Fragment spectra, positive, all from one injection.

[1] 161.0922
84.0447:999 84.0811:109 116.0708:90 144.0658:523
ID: Peaks explained: 144.0658 C6H10NO3+, 84.0811 C5H10N+, 84.0447 C4H6NO+. Likely formula C6H12N2O3 ([M+H]+, ion C6H13N2O3+). Likely class: Carboxylic acids and derivatives. Estimated probability 0.96. It comes off at 1.1 min.
Structure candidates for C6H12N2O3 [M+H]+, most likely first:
Methyl 2,5-diamino-5-oxopentanoate, COC(=O)C(N)CCC(N)=O (58%)
not listed (42%)

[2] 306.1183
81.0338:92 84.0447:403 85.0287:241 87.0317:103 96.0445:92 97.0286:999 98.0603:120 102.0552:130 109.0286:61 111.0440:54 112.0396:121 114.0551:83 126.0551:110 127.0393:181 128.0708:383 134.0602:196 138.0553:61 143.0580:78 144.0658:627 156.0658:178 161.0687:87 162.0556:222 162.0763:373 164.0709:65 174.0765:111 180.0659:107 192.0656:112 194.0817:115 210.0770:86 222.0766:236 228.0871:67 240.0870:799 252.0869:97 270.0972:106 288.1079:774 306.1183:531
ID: Peaks explained: 288.1079 C12H18NO7+, 240.0870 C11H14NO5+, 97.0286 C5H5O2+. Composition C12H20NO8+; not identified further. Estimated probability 0.99. It comes off at 1.2 min.

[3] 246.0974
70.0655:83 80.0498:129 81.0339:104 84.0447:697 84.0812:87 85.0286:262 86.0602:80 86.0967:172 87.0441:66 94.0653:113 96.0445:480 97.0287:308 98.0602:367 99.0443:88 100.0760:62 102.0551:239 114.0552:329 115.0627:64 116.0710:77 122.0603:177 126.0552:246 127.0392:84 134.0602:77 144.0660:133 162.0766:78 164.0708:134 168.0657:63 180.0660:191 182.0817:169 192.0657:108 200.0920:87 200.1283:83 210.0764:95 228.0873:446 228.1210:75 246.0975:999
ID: Main product ions: 228.0873 C10H14NO5+, 114.0552 C5H8NO2+, 98.0602 C5H8NO+, 97.0287 C5H5O2+, 96.0445 C5H6NO+, 84.0447 C4H6NO+. Composition C10H16NO6+; not identified further. Estimated probability 0.99. It comes off at 1.4 min.

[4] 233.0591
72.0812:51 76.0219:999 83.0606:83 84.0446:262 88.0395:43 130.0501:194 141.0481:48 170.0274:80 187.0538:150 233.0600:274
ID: Fragment formulas: 130.0501 C5H8NO3+, 84.0446 C4H6NO+, 76.0219 C2H6NS+. Composition C8H13N2O4S+; not identified further. Estimated probability 1.00. It comes off at 2.0 min.

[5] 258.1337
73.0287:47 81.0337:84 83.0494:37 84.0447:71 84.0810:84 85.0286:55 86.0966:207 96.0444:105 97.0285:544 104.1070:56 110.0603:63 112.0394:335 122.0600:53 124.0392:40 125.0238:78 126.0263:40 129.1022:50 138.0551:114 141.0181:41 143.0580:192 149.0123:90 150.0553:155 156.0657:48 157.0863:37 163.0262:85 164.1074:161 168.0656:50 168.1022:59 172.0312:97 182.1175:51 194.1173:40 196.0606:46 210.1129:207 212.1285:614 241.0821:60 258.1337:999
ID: Peaks explained: 212.1285 C11H18NO3+, 210.1129 C11H16NO3+, 164.1074 C10H14NO+, 112.0394 C5H6NO2+, 97.0285 C5H5O2+, 86.0966 C5H12N+. Composition C12H20NO5+; not identified further. Estimated probability 0.99. It comes off at 2.1 min.

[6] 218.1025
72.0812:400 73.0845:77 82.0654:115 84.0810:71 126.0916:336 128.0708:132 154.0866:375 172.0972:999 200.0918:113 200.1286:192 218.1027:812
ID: Peaks explained: 172.0972 C8H14NO3+, 154.0866 C8H12NO2+. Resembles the [M+H]+ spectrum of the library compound (CC(NC(C(=O)O)C(C)O)C(=O)O, m/z 192.0866); the precursor differs by +C2H2. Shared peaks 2, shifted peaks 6. Likely C9H15NO5, observed as [M+H]+. The scaffold is a hypothesis. It comes off at 2.3 min.

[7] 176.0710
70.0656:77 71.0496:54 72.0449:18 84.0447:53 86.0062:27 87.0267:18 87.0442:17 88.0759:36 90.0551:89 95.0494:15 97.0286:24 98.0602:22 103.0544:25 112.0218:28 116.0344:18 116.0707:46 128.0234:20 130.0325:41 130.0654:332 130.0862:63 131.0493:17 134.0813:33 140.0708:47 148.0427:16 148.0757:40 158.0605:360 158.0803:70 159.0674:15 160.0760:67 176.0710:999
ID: Main product ions: 158.0605 C10H8NO+, 130.0654 C9H8N+, 84.0447 C4H6NO+, 71.0496 C4H7O+. Composition C10H10NO2+; not identified further. Estimated probability 1.00. It comes off at 2.6 min.

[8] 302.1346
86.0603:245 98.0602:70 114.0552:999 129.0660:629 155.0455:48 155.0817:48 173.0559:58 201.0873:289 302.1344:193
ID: Assigned ions: 129.0660 C5H9N2O2+, 114.0552 C5H8NO2+. Formula only (level 4): C12H19N3O6, [M+H]+. It comes off at 2.8 min.

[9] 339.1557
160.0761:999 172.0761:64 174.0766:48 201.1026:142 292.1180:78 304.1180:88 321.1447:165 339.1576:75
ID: Assigned ions: 321.1447 C16H21N2O5+, 304.1180 C16H18NO5+, 201.1026 C12H13N2O+, 160.0761 C10H10NO+. Likely formula C16H22N2O6 ([M+H]+, ion C16H23N2O6+). Estimated probability 1.00. It comes off at 2.9 min.
Structure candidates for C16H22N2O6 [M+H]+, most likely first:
Oc1ccc2[nH]cc(CCNCC3(O)OCC(O)C(O)C3O)c2c1 (11%)
OCC1OC(O)C(NCCc2c[nH]c3ccc(O)cc23)C(O)C1O (in silico) (4%)
OCC1OC(NCCc2c[nH]c3ccc(O)cc23)C(O)C(O)C1O (in silico) (4%)
not listed (81%)

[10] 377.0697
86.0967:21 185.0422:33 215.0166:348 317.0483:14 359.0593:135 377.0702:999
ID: Assigned ions: 359.0593 C12H16NaO11+, 317.0483 C10H14NaO10+, 215.0166 C6H8NaO7+, 185.0422 C6H10NaO5+. Likely formula C12H18O12 ([M+Na]+, ion C12H18NaO12+). Estimated probability 0.98. It comes off at 2.9 min.
Structure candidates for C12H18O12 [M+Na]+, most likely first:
O=CC(O)C(O)C(O)C(O)COC(=O)CC(O)(CC(=O)O)C(=O)O (17%)
O=C(O)CC(O)(CC(=O)OCC1OC(O)C(O)C(O)C1O)C(=O)O (in silico) (5%)
O=C(O)CC(O)(CC(=O)O)C(=O)OCC1OC(O)C(O)C(O)C1O (in silico) (3%)
not listed (75%)

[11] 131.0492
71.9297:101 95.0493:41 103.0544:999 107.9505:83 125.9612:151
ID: Composition C9H7O+; not identified further. Estimated probability 1.00. It comes off at 3.3 min.
Structure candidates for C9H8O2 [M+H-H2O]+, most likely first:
Cinnamic acid, O=C(O)C=Cc1ccccc1 (42%)
not listed (58%)

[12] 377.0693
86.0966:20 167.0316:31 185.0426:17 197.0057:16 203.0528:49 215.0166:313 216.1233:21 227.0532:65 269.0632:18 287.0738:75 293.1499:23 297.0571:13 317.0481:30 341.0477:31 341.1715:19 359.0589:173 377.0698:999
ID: Assigned ions: 359.0589 C12H16NaO11+, 215.0166 C6H8NaO7+. Likely formula C12H18O12 ([M+Na]+, ion C12H18NaO12+). Estimated probability 0.99. It comes off at 3.6 min.
Structure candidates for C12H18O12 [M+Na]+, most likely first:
O=CC(O)C(O)C(O)C(O)COC(=O)CC(O)(CC(=O)O)C(=O)O (25%)
O=C(O)CC(O)(CC(=O)OCC1OC(O)C(O)C(O)C1O)C(=O)O (in silico) (7%)
not listed (68%)

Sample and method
Organism listed for the study: Solanum lycopersicum
Instrument: Q Exactive
Method: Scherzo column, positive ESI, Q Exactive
Extract: methanol-water (1:1)
Data set: Tomato Endophyte Positive Mode
Accession: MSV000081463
